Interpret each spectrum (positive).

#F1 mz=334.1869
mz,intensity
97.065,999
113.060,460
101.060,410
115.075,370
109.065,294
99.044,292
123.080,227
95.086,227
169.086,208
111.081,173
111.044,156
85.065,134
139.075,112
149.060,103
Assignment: Likely formula C15H24O7 ([M+NH4]+, ion C15H28NO7+). Elutes at 584 s.
Annotated peaks: 169.086 C9H13O3+; 149.060 C9H9O2+; 139.075 C8H11O2+; 123.080 C8H11O+; 115.075 C6H11O2+; 113.060 C6H9O2+; 111.081 C7H11O+; 111.044 C6H7O2+; 109.065 C7H9O+; 101.060 C5H9O2+; 99.044 C5H7O2+; 97.065 C6H9O+; 95.086 C7H11+; 85.065 C5H9O+

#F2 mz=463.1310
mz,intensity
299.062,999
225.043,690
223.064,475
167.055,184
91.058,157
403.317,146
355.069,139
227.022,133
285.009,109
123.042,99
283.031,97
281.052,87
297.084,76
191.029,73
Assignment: Ion formula C23H22F3N2O3S+; adduct and structure open. Elutes at 603 s.
Annotated peaks: 299.062 C16H9F2N2O2+; 281.052 C16H7F2N2O+; 123.042 C5H6F3+; 91.058 C4H11S+

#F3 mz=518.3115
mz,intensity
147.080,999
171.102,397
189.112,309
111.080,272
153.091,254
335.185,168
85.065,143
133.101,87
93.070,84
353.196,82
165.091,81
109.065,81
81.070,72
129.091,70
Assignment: Likely formula C29H40O7 ([M+NH4]+, ion C29H44NO7+). Elutes at 583 s.
Annotated peaks: 353.196 C19H29O6+; 335.185 C19H27O5+; 189.112 C9H17O4+; 171.102 C9H15O3+; 165.091 C10H13O2+; 153.091 C9H13O2+; 147.080 C10H11O+; 133.101 C10H13+; 129.091 C7H13O2+; 111.080 C7H11O+; 109.065 C7H9O+; 93.070 C7H9+; 85.065 C5H9O+; 81.070 C6H9+

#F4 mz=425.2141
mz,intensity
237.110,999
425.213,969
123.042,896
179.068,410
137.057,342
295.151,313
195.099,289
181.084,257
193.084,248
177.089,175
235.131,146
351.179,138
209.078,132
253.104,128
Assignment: Likely formula C20H34O8 ([M+Na]+, ion C20H34NaO8+). Elutes at 765 s.
Annotated peaks: 425.213 C20H34NaO8+ (precursor); 295.151 C14H24NaO5+; 253.104 C11H18NaO5+; 237.110 C11H18NaO4+; 235.131 C12H20NaO3+; 209.078 C9H14NaO4+; 195.099 C9H16NaO3+; 193.084 C9H14NaO3+; 181.084 C8H14NaO3+; 179.068 C8H12NaO3+; 177.089 C9H14NaO2+; 137.057 C6H10NaO2+; 123.042 C5H8NaO2+

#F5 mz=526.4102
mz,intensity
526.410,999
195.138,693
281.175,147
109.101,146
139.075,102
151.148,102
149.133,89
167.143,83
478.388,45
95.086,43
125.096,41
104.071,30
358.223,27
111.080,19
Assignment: Ion formula C30H56NO6+; adduct and structure open. Elutes at 578 s.
Annotated peaks: 526.410 C30H56NO6+ (precursor); 478.388 C29H52NO4+ (CH4O2 lost); 281.175 C16H25O4+; 195.138 C12H19O2+; 167.143 C11H19O+; 151.148 C11H19+; 149.133 C11H17+; 139.075 C8H11O2+; 125.096 C8H13O+; 109.101 C8H13+; 104.071 C4H10NO2+; 95.086 C7H11+

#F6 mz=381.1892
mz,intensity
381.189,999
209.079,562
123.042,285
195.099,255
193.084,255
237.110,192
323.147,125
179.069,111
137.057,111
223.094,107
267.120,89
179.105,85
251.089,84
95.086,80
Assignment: Likely formula C18H30O7 ([M+Na]+, ion C18H30NaO7+). Elutes at 643 s.
Annotated peaks: 381.189 C18H30NaO7+ (precursor); 323.147 C15H24NaO6+ (C3H6O lost); 267.120 C12H20NaO5+; 251.089 C11H16NaO5+; 237.110 C11H18NaO4+; 223.094 C10H16NaO4+; 209.079 C9H14NaO4+; 195.099 C9H16NaO3+; 193.084 C9H14NaO3+; 179.105 C9H16NaO2+; 179.069 C8H12NaO3+; 137.057 C6H10NaO2+; 123.042 C5H8NaO2+; 95.086 C7H11+

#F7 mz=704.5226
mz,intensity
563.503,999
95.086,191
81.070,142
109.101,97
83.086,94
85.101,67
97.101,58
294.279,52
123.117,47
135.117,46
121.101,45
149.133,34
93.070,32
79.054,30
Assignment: Fragments are those of a phosphatidylethanolamine. Mass fits PE 33:1, C38H74NO8P, as [M+H]+. Sum composition; the individual chains are not resolved. Elutes at 637 s.
Annotated peaks: 563.503 C36H67O4+; 294.279 C19H36NO+; 135.117 C10H15+; 123.117 C9H15+; 121.101 C9H13+; 109.101 C8H13+; 97.101 C7H13+; 95.086 C7H11+; 85.101 C6H13+; 83.086 C6H11+; 81.070 C6H9+

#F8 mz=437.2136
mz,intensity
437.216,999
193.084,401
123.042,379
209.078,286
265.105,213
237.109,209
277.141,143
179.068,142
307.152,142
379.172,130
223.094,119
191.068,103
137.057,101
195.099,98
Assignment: Likely formula C21H34O8 ([M+Na]+, ion C21H34NaO8+). Elutes at 785 s.
Annotated peaks: 437.216 C21H34NaO8+ (precursor); 379.172 C18H28NaO7+ (C3H6O lost); 307.152 C15H24NaO5+; 277.141 C14H22NaO4+; 265.105 C12H18NaO5+; 237.109 C11H18NaO4+; 223.094 C10H16NaO4+; 209.078 C9H14NaO4+; 195.099 C9H16NaO3+; 193.084 C9H14NaO3+; 191.068 C9H12NaO3+; 179.068 C8H12NaO3+; 137.057 C6H10NaO2+; 123.042 C5H8NaO2+

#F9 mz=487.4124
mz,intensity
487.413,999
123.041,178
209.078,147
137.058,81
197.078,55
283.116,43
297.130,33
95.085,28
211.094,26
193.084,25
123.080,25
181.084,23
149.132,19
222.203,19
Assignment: Likely formula C30H56O3 ([M+Na]+, ion C30H56NaO3+). This ion alone may not settle the call. Elutes at 654 s.
Annotated peaks: 487.413 C30H56NaO3+ (precursor); 193.084 C9H14NaO3+; 181.084 C8H14NaO3+; 149.132 C11H17+; 137.058 C6H10NaO2+; 123.080 C8H11O+; 123.041 C5H8NaO2+; 95.085 C7H11+

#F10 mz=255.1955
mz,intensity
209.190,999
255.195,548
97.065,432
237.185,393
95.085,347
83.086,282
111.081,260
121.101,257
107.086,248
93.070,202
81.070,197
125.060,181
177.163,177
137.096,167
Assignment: Ion formula C15H27O3+; adduct and structure open. Elutes at 579 s.
Annotated peaks: 255.195 C15H27O3+ (precursor); 237.185 C15H25O2+ (H2O lost); 209.190 C14H25O+ (CH2O2 lost); 177.163 C13H21+ (C2H6O3 lost); 137.096 C9H13O+; 125.060 C7H9O2+; 121.101 C9H13+; 111.081 C7H11O+; 107.086 C8H11+; 97.065 C6H9O+; 95.085 C7H11+; 93.070 C7H9+; 83.086 C6H11+; 81.070 C6H9+

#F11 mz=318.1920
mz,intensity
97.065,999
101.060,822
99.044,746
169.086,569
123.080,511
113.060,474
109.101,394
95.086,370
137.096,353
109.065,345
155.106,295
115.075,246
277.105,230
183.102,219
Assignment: Likely formula C15H24O6 ([M+NH4]+, ion C15H28NO6+). Elutes at 595 s.
Annotated peaks: 183.102 C10H15O3+; 169.086 C9H13O3+; 155.106 C9H15O2+; 137.096 C9H13O+; 123.080 C8H11O+; 115.075 C6H11O2+; 113.060 C6H9O2+; 109.101 C8H13+; 109.065 C7H9O+; 101.060 C5H9O2+; 99.044 C5H7O2+; 97.065 C6H9O+; 95.086 C7H11+

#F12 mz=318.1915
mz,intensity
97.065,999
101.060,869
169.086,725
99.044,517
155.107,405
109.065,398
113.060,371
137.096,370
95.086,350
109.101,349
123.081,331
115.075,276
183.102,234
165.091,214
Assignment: Ion formula C15H28NO6+; adduct and structure open. Elutes at 635 s.
Annotated peaks: 183.102 C10H15O3+; 169.086 C9H13O3+; 165.091 C10H13O2+; 155.107 C9H15O2+; 137.096 C9H13O+; 123.081 C8H11O+; 115.075 C6H11O2+; 113.060 C6H9O2+; 109.101 C8H13+; 109.065 C7H9O+; 101.060 C5H9O2+; 99.044 C5H7O2+; 97.065 C6H9O+; 95.086 C7H11+

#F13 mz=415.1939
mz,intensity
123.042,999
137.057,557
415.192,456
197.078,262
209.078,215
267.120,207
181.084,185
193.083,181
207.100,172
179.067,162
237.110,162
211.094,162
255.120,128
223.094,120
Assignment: Ion formula C18H32NaO9+; adduct and structure open. This ion alone may not settle the call. Elutes at 822 s.
Annotated peaks: 415.192 C18H32NaO9+ (precursor); 267.120 C12H20NaO5+; 255.120 C11H20NaO5+; 237.110 C11H18NaO4+; 223.094 C10H16NaO4+; 211.094 C9H16NaO4+; 209.078 C9H14NaO4+; 207.100 C10H16NaO3+; 197.078 C8H14NaO4+; 193.083 C9H14NaO3+; 181.084 C8H14NaO3+; 179.067 C8H12NaO3+; 137.057 C6H10NaO2+; 123.042 C5H8NaO2+

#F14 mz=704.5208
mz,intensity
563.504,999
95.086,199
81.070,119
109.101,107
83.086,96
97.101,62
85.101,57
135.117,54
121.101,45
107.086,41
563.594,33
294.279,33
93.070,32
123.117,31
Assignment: Lipid: PE 33:1 (C38H74NO8P, [M+H]+). Elutes at 617 s.
Annotated peaks: 563.504 C36H67O4+; 135.117 C10H15+; 121.101 C9H13+; 109.101 C8H13+; 107.086 C8H11+; 97.101 C7H13+; 95.086 C7H11+; 85.101 C6H13+; 83.086 C6H11+; 81.070 C6H9+

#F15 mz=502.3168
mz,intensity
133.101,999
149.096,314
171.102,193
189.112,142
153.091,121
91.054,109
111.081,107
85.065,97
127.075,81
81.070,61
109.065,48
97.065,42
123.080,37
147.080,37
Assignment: C29H40O6, [M+NH4]+: CCCc1ccc(C2OC(C(O)CO)C3OC(c4ccc(CCC)cc4)OC(CCC)C3O2)cc1 or an isomer (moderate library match). Elutes at 599 s.
Annotated peaks: 189.112 C9H17O4+; 171.102 C9H15O3+; 153.091 C9H13O2+; 149.096 C10H13O+; 147.080 C10H11O+; 133.101 C10H13+; 109.065 C7H9O+; 91.054 C7H7+; 85.065 C5H9O+

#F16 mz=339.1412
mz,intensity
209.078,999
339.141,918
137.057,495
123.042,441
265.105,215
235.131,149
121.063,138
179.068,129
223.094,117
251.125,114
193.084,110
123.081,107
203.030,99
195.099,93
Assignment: Likely formula C15H24O7 ([M+Na]+, ion C15H24NaO7+). Elutes at 746 s.
Annotated peaks: 339.141 C15H24NaO7+ (precursor); 265.105 C12H18NaO5+ (C3H6O2 lost); 251.125 C12H20NaO4+ (C3H4O3 lost); 235.131 C12H20NaO3+; 223.094 C10H16NaO4+; 209.078 C9H14NaO4+; 195.099 C9H16NaO3+; 193.084 C9H14NaO3+; 179.068 C8H12NaO3+; 137.057 C6H10NaO2+; 123.081 C8H11O+; 123.042 C5H8NaO2+; 121.063 C6H10NaO+

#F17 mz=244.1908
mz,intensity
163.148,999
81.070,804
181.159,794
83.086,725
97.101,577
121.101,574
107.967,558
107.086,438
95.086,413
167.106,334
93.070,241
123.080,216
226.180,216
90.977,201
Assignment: Ion formula C13H26NO3+; adduct and structure open. Elutes at 628 s.
Annotated peaks: 226.180 C13H24NO2+ (H2O lost); 181.159 C12H21O+ (CH5NO2 lost); 167.106 C10H15O2+ (C3H11NO lost); 163.148 C12H19+ (CH7NO3 lost); 123.080 C8H11O+; 121.101 C9H13+; 107.086 C8H11+; 97.101 C7H13+; 95.086 C7H11+; 93.070 C7H9+; 83.086 C6H11+; 81.070 C6H9+

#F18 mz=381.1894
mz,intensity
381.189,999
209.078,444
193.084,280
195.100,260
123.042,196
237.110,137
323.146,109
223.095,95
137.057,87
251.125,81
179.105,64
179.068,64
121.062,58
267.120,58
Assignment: Likely formula C18H30O7 ([M+Na]+, ion C18H30NaO7+). Elutes at 670 s.
Annotated peaks: 381.189 C18H30NaO7+ (precursor); 323.146 C15H24NaO6+ (C3H6O lost); 267.120 C12H20NaO5+; 251.125 C12H20NaO4+; 237.110 C11H18NaO4+; 223.095 C10H16NaO4+; 209.078 C9H14NaO4+; 195.100 C9H16NaO3+; 193.084 C9H14NaO3+; 179.105 C9H16NaO2+; 179.068 C8H12NaO3+; 137.057 C6H10NaO2+; 123.042 C5H8NaO2+; 121.062 C6H10NaO+

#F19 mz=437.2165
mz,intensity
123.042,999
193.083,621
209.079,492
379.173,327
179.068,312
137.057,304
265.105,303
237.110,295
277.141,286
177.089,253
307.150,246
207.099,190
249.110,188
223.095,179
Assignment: Likely formula C21H34O8 ([M+Na]+, ion C21H34NaO8+). Elutes at 820 s.
Annotated peaks: 379.173 C18H28NaO7+ (C3H6O lost); 307.150 C15H24NaO5+; 277.141 C14H22NaO4+; 265.105 C12H18NaO5+; 249.110 C12H18NaO4+; 237.110 C11H18NaO4+; 223.095 C10H16NaO4+; 209.079 C9H14NaO4+; 207.099 C10H16NaO3+; 193.083 C9H14NaO3+; 179.068 C8H12NaO3+; 177.089 C9H14NaO2+; 137.057 C6H10NaO2+; 123.042 C5H8NaO2+

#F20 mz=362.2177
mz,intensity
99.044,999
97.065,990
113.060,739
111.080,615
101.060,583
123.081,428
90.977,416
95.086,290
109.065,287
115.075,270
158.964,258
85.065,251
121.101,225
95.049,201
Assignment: Likely formula C17H28O7 ([M+NH4]+, ion C17H32NO7+). Elutes at 699 s.
Annotated peaks: 123.081 C8H11O+; 121.101 C9H13+; 115.075 C6H11O2+; 113.060 C6H9O2+; 111.080 C7H11O+; 109.065 C7H9O+; 101.060 C5H9O2+; 99.044 C5H7O2+; 97.065 C6H9O+; 95.086 C7H11+; 95.049 C6H7O+; 85.065 C5H9O+

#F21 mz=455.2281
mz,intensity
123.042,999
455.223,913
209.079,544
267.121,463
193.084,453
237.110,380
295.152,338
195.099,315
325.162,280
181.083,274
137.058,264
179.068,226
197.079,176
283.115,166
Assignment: Likely formula C21H36O9 ([M+Na]+, ion C21H36NaO9+). Elutes at 773 s.
Annotated peaks: 455.223 C21H36NaO9+ (precursor); 325.162 C15H26NaO6+; 295.152 C14H24NaO5+; 283.115 C12H20NaO6+; 267.121 C12H20NaO5+; 237.110 C11H18NaO4+; 209.079 C9H14NaO4+; 197.079 C8H14NaO4+; 195.099 C9H16NaO3+; 193.084 C9H14NaO3+; 181.083 C8H14NaO3+; 179.068 C8H12NaO3+; 137.058 C6H10NaO2+; 123.042 C5H8NaO2+

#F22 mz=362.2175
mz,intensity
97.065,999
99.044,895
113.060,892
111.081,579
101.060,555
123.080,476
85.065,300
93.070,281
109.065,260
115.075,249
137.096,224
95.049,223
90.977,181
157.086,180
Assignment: Likely formula C17H28O7 ([M+NH4]+, ion C17H32NO7+). Elutes at 677 s.
Annotated peaks: 157.086 C8H13O3+; 137.096 C9H13O+; 123.080 C8H11O+; 115.075 C6H11O2+; 113.060 C6H9O2+; 111.081 C7H11O+; 109.065 C7H9O+; 101.060 C5H9O2+; 99.044 C5H7O2+; 97.065 C6H9O+; 95.049 C6H7O+; 93.070 C7H9+; 85.065 C5H9O+

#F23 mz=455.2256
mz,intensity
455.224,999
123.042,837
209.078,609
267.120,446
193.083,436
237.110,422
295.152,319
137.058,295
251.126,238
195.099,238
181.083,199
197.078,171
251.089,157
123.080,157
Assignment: Likely formula C21H36O9 ([M+Na]+, ion C21H36NaO9+). Elutes at 648 s.
Annotated peaks: 455.224 C21H36NaO9+ (precursor); 295.152 C14H24NaO5+; 267.120 C12H20NaO5+; 251.126 C12H20NaO4+; 251.089 C11H16NaO5+; 237.110 C11H18NaO4+; 209.078 C9H14NaO4+; 197.078 C8H14NaO4+; 195.099 C9H16NaO3+; 193.083 C9H14NaO3+; 181.083 C8H14NaO3+; 137.058 C6H10NaO2+; 123.080 C8H11O+; 123.042 C5H8NaO2+

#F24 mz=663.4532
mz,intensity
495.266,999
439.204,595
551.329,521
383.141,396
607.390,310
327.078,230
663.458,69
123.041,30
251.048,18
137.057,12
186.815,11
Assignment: [M+H]+, C42H63O4P, CC(C)(C)c1ccc(OP(=O)(Oc2ccc(C(C)(C)C)cc2C(C)(C)C)Oc2ccc(C(C)(C)C)cc2C(C)(C)C)c(C(C)(C)C)c1, Tris(2,4-di-tert-butylphenyl)phosphate [level 2] Isomers are not excluded. Elutes at 749 s.
Annotated peaks: 663.458 C42H64O4P+ (precursor); 607.390 C38H56O4P+ (C4H8 lost); 551.329 C34H48O4P+; 495.266 C30H40O4P+; 439.204 C26H32O4P+; 383.141 C22H24O4P+

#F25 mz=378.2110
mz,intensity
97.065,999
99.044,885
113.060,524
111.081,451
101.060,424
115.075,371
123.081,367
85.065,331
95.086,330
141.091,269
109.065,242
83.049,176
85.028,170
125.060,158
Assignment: Ion formula C17H32NO8+; adduct and structure open. Elutes at 694 s.
Annotated peaks: 141.091 C8H13O2+; 125.060 C7H9O2+; 123.081 C8H11O+; 115.075 C6H11O2+; 113.060 C6H9O2+; 111.081 C7H11O+; 109.065 C7H9O+; 101.060 C5H9O2+; 99.044 C5H7O2+; 97.065 C6H9O+; 95.086 C7H11+; 85.065 C5H9O+; 85.028 C4H5O2+; 83.049 C5H7O+
Possible structures for C17H28O8 [M+NH4]+ (probability): C(OCC(COCC1CO1)(COCC1CO1)COCC1CO1)C1CO1, p=25%; something else, p=75%

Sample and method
Species: Escherichia coli
Mass spectrometer: Q Exactive
Preparation in this study: Extracts of bacterial cultures analysed by LC-MS/MS on a Q Exactive for feature-based molecular networking.
Strain: Nissle
Data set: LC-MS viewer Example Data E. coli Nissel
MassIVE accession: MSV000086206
